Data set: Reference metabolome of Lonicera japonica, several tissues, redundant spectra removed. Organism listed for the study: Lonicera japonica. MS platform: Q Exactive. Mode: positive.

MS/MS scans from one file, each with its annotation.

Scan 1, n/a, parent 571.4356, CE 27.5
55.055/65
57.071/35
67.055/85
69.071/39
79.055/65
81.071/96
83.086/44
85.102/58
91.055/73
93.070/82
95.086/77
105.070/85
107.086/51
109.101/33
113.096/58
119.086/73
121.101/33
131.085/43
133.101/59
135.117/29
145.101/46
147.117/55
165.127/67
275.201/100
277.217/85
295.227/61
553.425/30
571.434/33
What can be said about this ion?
Ion formula probably C36H59O5+. Estimated probability 0.77.
Fragment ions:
- 55.055 C4H7+
- 57.071 C4H9+
- 67.055 C5H7+
- 69.071 C5H9+
- 79.055 C6H7+
- 81.071 C6H9+
- 83.086 C6H11+
- 85.102 C6H13+
- 91.055 C7H7+
- 93.070 C7H9+
- 95.086 C7H11+
- 105.070 C8H9+
- 107.086 C8H11+
- 109.101 C8H13+
- 113.096 C7H13O+
- 119.086 C9H11+
- 121.101 C9H13+
- 131.085 C10H11+
- 133.101 C10H13+
- 135.117 C10H15+
- 145.101 C11H13+
- 147.117 C11H15+
- 165.127 C11H17O+
- 275.201 C18H27O2+
- 277.217 C18H29O2+
- 295.227 C18H31O3+
- 553.425 C36H57O4+ (loss of H2O)
- 571.434 C36H59O5+ (precursor)

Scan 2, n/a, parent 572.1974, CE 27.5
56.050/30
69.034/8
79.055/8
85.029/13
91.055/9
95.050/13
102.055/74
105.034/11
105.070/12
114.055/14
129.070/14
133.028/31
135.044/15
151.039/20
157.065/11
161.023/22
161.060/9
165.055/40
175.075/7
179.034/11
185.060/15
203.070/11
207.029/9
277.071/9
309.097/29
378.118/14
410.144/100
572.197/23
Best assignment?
Ion formula probably C25H34NO14+. Estimated probability 0.90.
Fragment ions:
- 56.050 C3H6N+
- 69.034 C4H5O+
- 79.055 C6H7+
- 85.029 C4H5O2+
- 91.055 C7H7+
- 95.050 C6H7O+
- 102.055 C4H8NO2+
- 105.034 C7H5O+
- 105.070 C8H9+
- 114.055 C5H8NO2+
- 129.070 C10H9+
- 133.028 C8H5O2+
- 135.044 C8H7O2+
- 151.039 C8H7O3+
- 157.065 C11H9O+
- 161.023 C9H5O3+
- 161.060 C10H9O2+
- 165.055 C9H9O3+
- 175.075 C11H11O2+
- 179.034 C9H7O4+
- 185.060 C12H9O2+
- 203.070 C12H11O3+
- 207.029 C10H7O5+
- 277.071 C14H13O6+
- 309.097 C15H17O7+
- 378.118 C18H20NO8+
- 410.144 C19H24NO9+
- 572.197 C25H34NO14+ (precursor)

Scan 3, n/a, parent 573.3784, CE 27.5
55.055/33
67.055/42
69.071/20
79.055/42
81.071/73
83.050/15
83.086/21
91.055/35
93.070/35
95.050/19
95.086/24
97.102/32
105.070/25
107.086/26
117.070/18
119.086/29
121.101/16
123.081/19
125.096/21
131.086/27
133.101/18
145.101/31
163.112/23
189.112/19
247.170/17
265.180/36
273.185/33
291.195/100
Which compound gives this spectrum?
Ion formula C34H53O7+; adduct and structure open. Estimated probability 0.96.
Fragment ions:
- 55.055 C4H7+
- 67.055 C5H7+
- 69.071 C5H9+
- 79.055 C6H7+
- 81.071 C6H9+
- 83.050 C5H7O+
- 83.086 C6H11+
- 91.055 C7H7+
- 93.070 C7H9+
- 95.050 C6H7O+
- 95.086 C7H11+
- 97.102 C7H13+
- 105.070 C8H9+
- 107.086 C8H11+
- 117.070 C9H9+
- 119.086 C9H11+
- 121.101 C9H13+
- 123.081 C8H11O+
- 125.096 C8H13O+
- 131.086 C10H11+
- 133.101 C10H13+
- 145.101 C11H13+
- 163.112 C11H15O+
- 189.112 C9H17O4+
- 247.170 C16H23O2+
- 265.180 C16H25O3+
- 273.185 C18H25O2+
- 291.195 C18H27O3+

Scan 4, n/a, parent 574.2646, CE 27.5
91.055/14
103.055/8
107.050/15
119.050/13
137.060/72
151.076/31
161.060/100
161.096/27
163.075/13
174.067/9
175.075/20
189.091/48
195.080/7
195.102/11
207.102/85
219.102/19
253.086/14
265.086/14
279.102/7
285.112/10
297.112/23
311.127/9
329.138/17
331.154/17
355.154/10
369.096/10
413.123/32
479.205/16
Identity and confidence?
C30H40NO10+; most likely C30H36O10 as [M+NH4]+. No structure assigned. Estimated probability 0.98.
Structure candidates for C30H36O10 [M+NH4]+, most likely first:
- COc1cc(C(O)C(CO)Oc2ccc(C3Oc4c(OC)cc(CCCO)cc4C3CO)cc2OC)ccc1O (38%)
- something else (62%)
Fragment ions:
- 91.055 C7H7+
- 103.055 C8H7+
- 107.050 C7H7O+
- 119.050 C8H7O+
- 137.060 C8H9O2+
- 151.076 C9H11O2+
- 161.060 C10H9O2+
- 161.096 C11H13O+
- 163.075 C10H11O2+
- 175.075 C11H11O2+
- 189.091 C12H13O2+
- 195.080 C14H11O+
- 195.102 C11H15O3+
- 207.102 C12H15O3+
- 219.102 C13H15O3+
- 253.086 C16H13O3+
- 265.086 C17H13O3+
- 279.102 C18H15O3+
- 285.112 C17H17O4+
- 297.112 C18H17O4+
- 329.138 C19H21O5+
- 331.154 C19H23O5+
- 355.154 C21H23O5+
- 413.123 C22H21O8+

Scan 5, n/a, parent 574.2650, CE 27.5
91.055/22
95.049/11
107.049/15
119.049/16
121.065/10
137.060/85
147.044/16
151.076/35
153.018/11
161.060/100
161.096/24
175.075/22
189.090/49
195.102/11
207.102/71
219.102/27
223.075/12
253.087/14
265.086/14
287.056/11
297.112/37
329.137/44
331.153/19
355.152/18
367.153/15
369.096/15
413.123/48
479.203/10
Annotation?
C30H40NO10+; most likely C30H36O10 as [M+NH4]+. No structure assigned. Estimated probability 0.96.
Structure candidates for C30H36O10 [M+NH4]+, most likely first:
- COc1cc(C(O)C(CO)Oc2ccc(C3Oc4c(OC)cc(CCCO)cc4C3CO)cc2OC)ccc1O (38%)
- something else (62%)
Fragment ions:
- 91.055 C7H7+
- 95.049 C6H7O+
- 107.049 C7H7O+
- 119.049 C8H7O+
- 121.065 C8H9O+
- 137.060 C8H9O2+
- 147.044 C9H7O2+
- 151.076 C9H11O2+
- 153.018 C7H5O4+
- 161.060 C10H9O2+
- 161.096 C11H13O+
- 175.075 C11H11O2+
- 195.102 C11H15O3+
- 207.102 C12H15O3+
- 219.102 C13H15O3+
- 223.075 C15H11O2+
- 253.087 C16H13O3+
- 265.086 C17H13O3+
- 287.056 C15H11O6+
- 297.112 C18H17O4+
- 413.123 C22H21O8+

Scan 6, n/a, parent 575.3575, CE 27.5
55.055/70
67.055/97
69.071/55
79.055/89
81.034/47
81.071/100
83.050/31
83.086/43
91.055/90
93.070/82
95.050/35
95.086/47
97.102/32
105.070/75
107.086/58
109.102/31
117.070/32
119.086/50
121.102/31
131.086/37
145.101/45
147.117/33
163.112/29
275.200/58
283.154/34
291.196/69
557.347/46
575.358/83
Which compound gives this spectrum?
Ion formula C33H51O8+; adduct and structure open. Estimated probability 0.93.
Fragment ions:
- 55.055 C4H7+
- 67.055 C5H7+
- 69.071 C5H9+
- 79.055 C6H7+
- 81.034 C5H5O+
- 81.071 C6H9+
- 83.050 C5H7O+
- 83.086 C6H11+
- 91.055 C7H7+
- 93.070 C7H9+
- 95.050 C6H7O+
- 95.086 C7H11+
- 97.102 C7H13+
- 105.070 C8H9+
- 107.086 C8H11+
- 109.102 C8H13+
- 117.070 C9H9+
- 119.086 C9H11+
- 121.102 C9H13+
- 131.086 C10H11+
- 145.101 C11H13+
- 147.117 C11H15+
- 163.112 C11H15O+
- 275.200 C18H27O2+
- 291.196 C18H27O3+
- 557.347 C33H49O7+ (loss of H2O)
- 575.358 C33H51O8+ (precursor)

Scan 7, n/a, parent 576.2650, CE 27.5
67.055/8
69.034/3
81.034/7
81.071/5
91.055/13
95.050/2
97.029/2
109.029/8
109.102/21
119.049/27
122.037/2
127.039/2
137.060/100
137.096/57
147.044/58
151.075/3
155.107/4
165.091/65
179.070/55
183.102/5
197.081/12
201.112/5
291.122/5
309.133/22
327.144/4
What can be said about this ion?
C26H42NO13+; most likely C26H38O13 as [M+NH4]+. No structure assigned. Estimated probability 0.98.
Fragment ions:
- 67.055 C5H7+
- 81.034 C5H5O+
- 81.071 C6H9+
- 91.055 C7H7+
- 109.029 C6H5O2+
- 109.102 C8H13+
- 119.049 C8H7O+
- 137.060 C8H9O2+
- 137.096 C9H13O+
- 147.044 C9H7O2+
- 155.107 C9H15O2+
- 165.091 C10H13O2+
- 179.070 C10H11O3+
- 183.102 C10H15O3+
- 197.081 C10H13O4+
- 201.112 C10H17O4+
- 309.133 C16H21O6+

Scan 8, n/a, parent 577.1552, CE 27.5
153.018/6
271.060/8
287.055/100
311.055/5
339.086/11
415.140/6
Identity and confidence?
C27H29O14+; most likely C27H28O14 as [M+H]+. No structure assigned. Class: Flavonoids. Estimated probability 0.85.
Fragment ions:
- 153.018 C7H5O4+
- 271.060 C15H11O5+
- 287.055 C15H11O6+
- 311.055 C17H11O6+
- 339.086 C19H15O6+
- 415.140 C22H23O8+

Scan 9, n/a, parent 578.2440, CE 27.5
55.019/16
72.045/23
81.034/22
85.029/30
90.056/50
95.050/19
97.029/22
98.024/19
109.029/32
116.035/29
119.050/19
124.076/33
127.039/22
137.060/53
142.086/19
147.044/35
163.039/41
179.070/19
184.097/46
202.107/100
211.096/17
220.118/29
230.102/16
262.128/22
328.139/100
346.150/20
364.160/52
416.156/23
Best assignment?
Ion formula C25H40NO14+; adduct and structure open. Estimated probability 0.91.
Fragment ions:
- 55.019 C3H3O+
- 72.045 C3H6NO+
- 81.034 C5H5O+
- 85.029 C4H5O2+
- 90.056 C3H8NO2+
- 95.050 C6H7O+
- 97.029 C5H5O2+
- 98.024 C4H4NO2+
- 109.029 C6H5O2+
- 116.035 C4H6NO3+
- 119.050 C8H7O+
- 124.076 C7H10NO+
- 127.039 C6H7O3+
- 137.060 C8H9O2+
- 142.086 C7H12NO2+
- 147.044 C9H7O2+
- 163.039 C9H7O3+
- 179.070 C10H11O3+
- 184.097 C9H14NO3+
- 202.107 C9H16NO4+
- 211.096 C11H15O4+
- 220.118 C9H18NO5+
- 230.102 C10H16NO5+
- 328.139 C15H22NO7+
- 346.150 C15H24NO8+
- 364.160 C15H26NO9+
- 416.156 C18H26NO10+

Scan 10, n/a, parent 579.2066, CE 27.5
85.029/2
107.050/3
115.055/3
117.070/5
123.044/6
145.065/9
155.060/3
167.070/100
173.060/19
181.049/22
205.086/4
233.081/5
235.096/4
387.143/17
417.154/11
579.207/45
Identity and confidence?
Ion formula C28H35O13+; adduct and structure open. Estimated probability 1.00.
Fragment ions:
- 117.070 C9H9+
- 123.044 C7H7O2+
- 145.065 C10H9O+
- 167.070 C9H11O3+
- 173.060 C11H9O2+
- 181.049 C9H9O4+
- 205.086 C12H13O3+
- 233.081 C13H13O4+
- 387.143 C21H23O7+
- 417.154 C22H25O8+
- 579.207 C28H35O13+ (precursor)

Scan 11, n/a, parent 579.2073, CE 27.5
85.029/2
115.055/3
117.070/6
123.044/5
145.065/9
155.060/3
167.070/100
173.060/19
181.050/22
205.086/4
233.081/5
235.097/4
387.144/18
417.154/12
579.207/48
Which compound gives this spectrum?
Ion formula C28H35O13+; adduct and structure open. Estimated probability 1.00.
Fragment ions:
- 117.070 C9H9+
- 123.044 C7H7O2+
- 145.065 C10H9O+
- 167.070 C9H11O3+
- 173.060 C11H9O2+
- 181.050 C9H9O4+
- 233.081 C13H13O4+
- 235.097 C13H15O4+
- 387.144 C21H23O7+
- 417.154 C22H25O8+
- 579.207 C28H35O13+ (precursor)

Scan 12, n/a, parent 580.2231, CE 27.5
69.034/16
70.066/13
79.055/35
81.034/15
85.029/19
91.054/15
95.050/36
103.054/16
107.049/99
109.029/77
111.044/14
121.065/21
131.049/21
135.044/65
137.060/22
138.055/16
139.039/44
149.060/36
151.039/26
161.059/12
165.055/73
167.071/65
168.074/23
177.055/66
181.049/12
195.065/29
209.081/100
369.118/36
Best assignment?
Ion formula C24H38NO15+; adduct and structure open. Estimated probability 0.99.
Fragment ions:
- 69.034 C4H5O+
- 79.055 C6H7+
- 81.034 C5H5O+
- 85.029 C4H5O2+
- 91.054 C7H7+
- 95.050 C6H7O+
- 103.054 C8H7+
- 107.049 C7H7O+
- 109.029 C6H5O2+
- 111.044 C6H7O2+
- 121.065 C8H9O+
- 131.049 C9H7O+
- 135.044 C8H7O2+
- 137.060 C8H9O2+
- 139.039 C7H7O3+
- 149.060 C9H9O2+
- 151.039 C8H7O3+
- 161.059 C10H9O2+
- 165.055 C9H9O3+
- 167.071 C9H11O3+
- 177.055 C10H9O3+
- 181.049 C9H9O4+
- 195.065 C10H11O4+
- 209.081 C11H13O4+
- 369.118 C17H21O9+

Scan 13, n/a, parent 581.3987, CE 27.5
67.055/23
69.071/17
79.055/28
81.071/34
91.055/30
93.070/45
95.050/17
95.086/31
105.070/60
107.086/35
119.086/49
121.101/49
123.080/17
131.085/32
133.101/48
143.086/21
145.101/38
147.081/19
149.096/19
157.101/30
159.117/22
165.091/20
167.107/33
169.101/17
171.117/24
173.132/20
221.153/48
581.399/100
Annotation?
C40H53O3+; most likely C40H52O3 as [M+H]+. No structure assigned. Estimated probability 0.76.
Fragment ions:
- 67.055 C5H7+
- 69.071 C5H9+
- 79.055 C6H7+
- 81.071 C6H9+
- 91.055 C7H7+
- 93.070 C7H9+
- 95.050 C6H7O+
- 95.086 C7H11+
- 105.070 C8H9+
- 107.086 C8H11+
- 119.086 C9H11+
- 121.101 C9H13+
- 123.080 C8H11O+
- 131.085 C10H11+
- 133.101 C10H13+
- 143.086 C11H11+
- 145.101 C11H13+
- 147.081 C10H11O+
- 149.096 C10H13O+
- 157.101 C12H13+
- 159.117 C12H15+
- 165.091 C10H13O2+
- 167.107 C10H15O2+
- 169.101 C13H13+
- 171.117 C13H15+
- 173.132 C13H17+
- 581.399 C40H53O3+ (precursor)

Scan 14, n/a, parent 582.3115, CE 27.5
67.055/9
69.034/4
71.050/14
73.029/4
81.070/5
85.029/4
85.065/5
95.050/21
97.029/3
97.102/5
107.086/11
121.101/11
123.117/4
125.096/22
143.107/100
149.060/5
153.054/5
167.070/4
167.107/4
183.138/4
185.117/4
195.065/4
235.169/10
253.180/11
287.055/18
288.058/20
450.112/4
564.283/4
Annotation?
C26H48NO13+; most likely C26H44O13 as [M+NH4]+. No structure assigned. Estimated probability 0.99.
Fragment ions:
- 67.055 C5H7+
- 69.034 C4H5O+
- 71.050 C4H7O+
- 73.029 C3H5O2+
- 81.070 C6H9+
- 85.065 C5H9O+
- 95.050 C6H7O+
- 97.102 C7H13+
- 107.086 C8H11+
- 121.101 C9H13+
- 123.117 C9H15+
- 125.096 C8H13O+
- 143.107 C8H15O2+
- 149.060 C9H9O2+
- 153.054 C8H9O3+
- 167.070 C9H11O3+
- 167.107 C10H15O2+
- 235.169 C15H23O2+
- 253.180 C15H25O3+
- 287.055 C15H11O6+

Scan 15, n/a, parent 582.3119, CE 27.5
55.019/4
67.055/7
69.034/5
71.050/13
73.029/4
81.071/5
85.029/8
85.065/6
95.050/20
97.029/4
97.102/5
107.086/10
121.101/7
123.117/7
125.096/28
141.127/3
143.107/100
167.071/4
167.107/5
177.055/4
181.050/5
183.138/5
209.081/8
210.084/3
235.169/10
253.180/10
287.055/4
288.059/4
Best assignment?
C26H48NO13+; most likely C26H44O13 as [M+NH4]+. No structure assigned. Estimated probability 0.99.
Fragment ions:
- 55.019 C3H3O+
- 67.055 C5H7+
- 69.034 C4H5O+
- 71.050 C4H7O+
- 73.029 C3H5O2+
- 81.071 C6H9+
- 85.029 C4H5O2+
- 85.065 C5H9O+
- 95.050 C6H7O+
- 97.102 C7H13+
- 107.086 C8H11+
- 121.101 C9H13+
- 123.117 C9H15+
- 125.096 C8H13O+
- 143.107 C8H15O2+
- 167.071 C9H11O3+
- 167.107 C10H15O2+
- 181.050 C9H9O4+
- 183.138 C11H19O2+
- 209.081 C11H13O4+
- 235.169 C15H23O2+
- 253.180 C15H25O3+

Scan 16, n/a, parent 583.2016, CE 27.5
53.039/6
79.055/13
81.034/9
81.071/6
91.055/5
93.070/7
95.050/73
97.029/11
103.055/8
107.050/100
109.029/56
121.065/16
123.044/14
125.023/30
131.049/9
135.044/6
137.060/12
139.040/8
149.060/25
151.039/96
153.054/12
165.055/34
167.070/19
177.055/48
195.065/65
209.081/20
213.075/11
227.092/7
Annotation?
Ion formula C27H35O14+; adduct and structure open. Estimated probability 0.99.
Fragment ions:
- 53.039 C4H5+
- 79.055 C6H7+
- 81.034 C5H5O+
- 81.071 C6H9+
- 91.055 C7H7+
- 93.070 C7H9+
- 95.050 C6H7O+
- 97.029 C5H5O2+
- 103.055 C8H7+
- 107.050 C7H7O+
- 109.029 C6H5O2+
- 121.065 C8H9O+
- 123.044 C7H7O2+
- 125.023 C6H5O3+
- 131.049 C9H7O+
- 135.044 C8H7O2+
- 137.060 C8H9O2+
- 139.040 C7H7O3+
- 149.060 C9H9O2+
- 151.039 C8H7O3+
- 153.054 C8H9O3+
- 165.055 C9H9O3+
- 167.070 C9H11O3+
- 177.055 C10H9O3+
- 195.065 C10H11O4+
- 209.081 C11H13O4+
- 213.075 C10H13O5+
- 227.092 C11H15O5+

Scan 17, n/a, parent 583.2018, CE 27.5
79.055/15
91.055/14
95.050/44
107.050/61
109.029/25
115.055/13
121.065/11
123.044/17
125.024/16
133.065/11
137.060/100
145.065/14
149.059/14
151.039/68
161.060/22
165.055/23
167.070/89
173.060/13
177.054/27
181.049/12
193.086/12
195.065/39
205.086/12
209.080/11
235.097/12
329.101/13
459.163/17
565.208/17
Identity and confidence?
Ion formula C27H35O14+; adduct and structure open. Estimated probability 0.99.
Fragment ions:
- 79.055 C6H7+
- 91.055 C7H7+
- 95.050 C6H7O+
- 107.050 C7H7O+
- 109.029 C6H5O2+
- 115.055 C9H7+
- 121.065 C8H9O+
- 123.044 C7H7O2+
- 125.024 C6H5O3+
- 133.065 C9H9O+
- 137.060 C8H9O2+
- 145.065 C10H9O+
- 149.059 C9H9O2+
- 151.039 C8H7O3+
- 161.060 C10H9O2+
- 165.055 C9H9O3+
- 167.070 C9H11O3+
- 173.060 C11H9O2+
- 177.054 C10H9O3+
- 181.049 C9H9O4+
- 193.086 C11H13O3+
- 195.065 C10H11O4+
- 205.086 C12H13O3+
- 235.097 C13H15O4+

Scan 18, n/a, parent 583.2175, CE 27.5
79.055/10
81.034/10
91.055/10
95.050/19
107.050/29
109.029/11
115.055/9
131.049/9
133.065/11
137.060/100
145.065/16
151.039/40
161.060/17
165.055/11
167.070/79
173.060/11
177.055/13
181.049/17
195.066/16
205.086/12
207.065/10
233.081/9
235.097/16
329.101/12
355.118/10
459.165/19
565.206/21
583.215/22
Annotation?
Ion formula C31H35O11+; adduct and structure open. Estimated probability 1.00.
Fragment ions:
- 79.055 C6H7+
- 81.034 C5H5O+
- 91.055 C7H7+
- 95.050 C6H7O+
- 107.050 C7H7O+
- 109.029 C6H5O2+
- 115.055 C9H7+
- 131.049 C9H7O+
- 133.065 C9H9O+
- 137.060 C8H9O2+
- 145.065 C10H9O+
- 151.039 C8H7O3+
- 161.060 C10H9O2+
- 165.055 C9H9O3+
- 167.070 C9H11O3+
- 173.060 C11H9O2+
- 177.055 C10H9O3+
- 181.049 C9H9O4+
- 195.066 C10H11O4+
- 205.086 C12H13O3+
- 207.065 C11H11O4+
- 233.081 C13H13O4+
- 235.097 C13H15O4+
- 355.118 C20H19O6+
- 459.165 C24H27O9+
- 583.215 C31H35O11+ (precursor)

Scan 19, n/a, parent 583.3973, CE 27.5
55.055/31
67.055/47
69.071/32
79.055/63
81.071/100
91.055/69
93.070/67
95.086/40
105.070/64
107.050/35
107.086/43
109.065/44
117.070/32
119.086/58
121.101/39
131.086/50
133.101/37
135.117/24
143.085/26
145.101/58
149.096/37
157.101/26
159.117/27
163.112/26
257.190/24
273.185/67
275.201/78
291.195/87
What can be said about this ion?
Formula only (level 4): ion C36H55O6+; adduct uncertain.
Fragment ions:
- 55.055 C4H7+
- 67.055 C5H7+
- 69.071 C5H9+
- 79.055 C6H7+
- 81.071 C6H9+
- 91.055 C7H7+
- 93.070 C7H9+
- 95.086 C7H11+
- 105.070 C8H9+
- 107.050 C7H7O+
- 107.086 C8H11+
- 109.065 C7H9O+
- 117.070 C9H9+
- 119.086 C9H11+
- 121.101 C9H13+
- 131.086 C10H11+
- 133.101 C10H13+
- 135.117 C10H15+
- 143.085 C11H11+
- 145.101 C11H13+
- 149.096 C10H13O+
- 157.101 C12H13+
- 159.117 C12H15+
- 163.112 C11H15O+
- 257.190 C18H25O+
- 273.185 C18H25O2+
- 275.201 C18H27O2+
- 291.195 C18H27O3+

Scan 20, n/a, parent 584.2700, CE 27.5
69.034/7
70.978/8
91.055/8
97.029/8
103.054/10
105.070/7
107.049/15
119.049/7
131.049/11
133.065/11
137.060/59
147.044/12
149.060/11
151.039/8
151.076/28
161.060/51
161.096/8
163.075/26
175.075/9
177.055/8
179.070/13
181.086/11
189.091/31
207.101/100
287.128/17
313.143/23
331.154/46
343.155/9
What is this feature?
C28H42NO12+; most likely C28H38O12 as [M+NH4]+. No structure assigned. Estimated probability 0.94.
Fragment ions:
- 69.034 C4H5O+
- 91.055 C7H7+
- 97.029 C5H5O2+
- 103.054 C8H7+
- 105.070 C8H9+
- 107.049 C7H7O+
- 119.049 C8H7O+
- 131.049 C9H7O+
- 133.065 C9H9O+
- 137.060 C8H9O2+
- 147.044 C9H7O2+
- 149.060 C9H9O2+
- 151.039 C8H7O3+
- 151.076 C9H11O2+
- 161.060 C10H9O2+
- 161.096 C11H13O+
- 163.075 C10H11O2+
- 175.075 C11H11O2+
- 177.055 C10H9O3+
- 179.070 C10H11O3+
- 181.086 C10H13O3+
- 189.091 C12H13O2+
- 207.101 C12H15O3+
- 287.128 C17H19O4+
- 331.154 C19H23O5+
- 343.155 C20H23O5+

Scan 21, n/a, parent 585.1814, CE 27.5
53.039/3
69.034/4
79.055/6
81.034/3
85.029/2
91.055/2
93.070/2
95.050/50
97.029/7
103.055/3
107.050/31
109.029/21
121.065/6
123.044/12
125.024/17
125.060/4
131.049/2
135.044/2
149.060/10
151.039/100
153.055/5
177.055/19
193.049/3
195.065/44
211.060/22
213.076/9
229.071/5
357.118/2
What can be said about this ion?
Ion formula C26H33O15+; adduct and structure open. Estimated probability 0.99.
Fragment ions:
- 79.055 C6H7+
- 95.050 C6H7O+
- 97.029 C5H5O2+
- 107.050 C7H7O+
- 109.029 C6H5O2+
- 121.065 C8H9O+
- 123.044 C7H7O2+
- 125.024 C6H5O3+
- 149.060 C9H9O2+
- 151.039 C8H7O3+
- 153.055 C8H9O3+
- 177.055 C10H9O3+
- 195.065 C10H11O4+
- 211.060 C10H11O5+
- 213.076 C10H13O5+
- 229.071 C10H13O6+

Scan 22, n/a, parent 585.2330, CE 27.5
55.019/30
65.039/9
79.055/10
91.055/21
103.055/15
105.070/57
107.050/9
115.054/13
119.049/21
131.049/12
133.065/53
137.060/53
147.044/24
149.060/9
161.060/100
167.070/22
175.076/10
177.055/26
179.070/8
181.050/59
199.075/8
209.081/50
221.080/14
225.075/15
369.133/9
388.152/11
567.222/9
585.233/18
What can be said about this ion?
Ion formula probably C31H37O11+. Estimated probability 0.87.
Fragment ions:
- 55.019 C3H3O+
- 65.039 C5H5+
- 79.055 C6H7+
- 91.055 C7H7+
- 103.055 C8H7+
- 105.070 C8H9+
- 107.050 C7H7O+
- 115.054 C9H7+
- 119.049 C8H7O+
- 131.049 C9H7O+
- 133.065 C9H9O+
- 137.060 C8H9O2+
- 147.044 C9H7O2+
- 149.060 C9H9O2+
- 161.060 C10H9O2+
- 167.070 C9H11O3+
- 175.076 C11H11O2+
- 177.055 C10H9O3+
- 179.070 C10H11O3+
- 181.050 C9H9O4+
- 209.081 C11H13O4+
- 388.152 C21H24O7+•
- 585.233 C31H37O11+ (precursor)
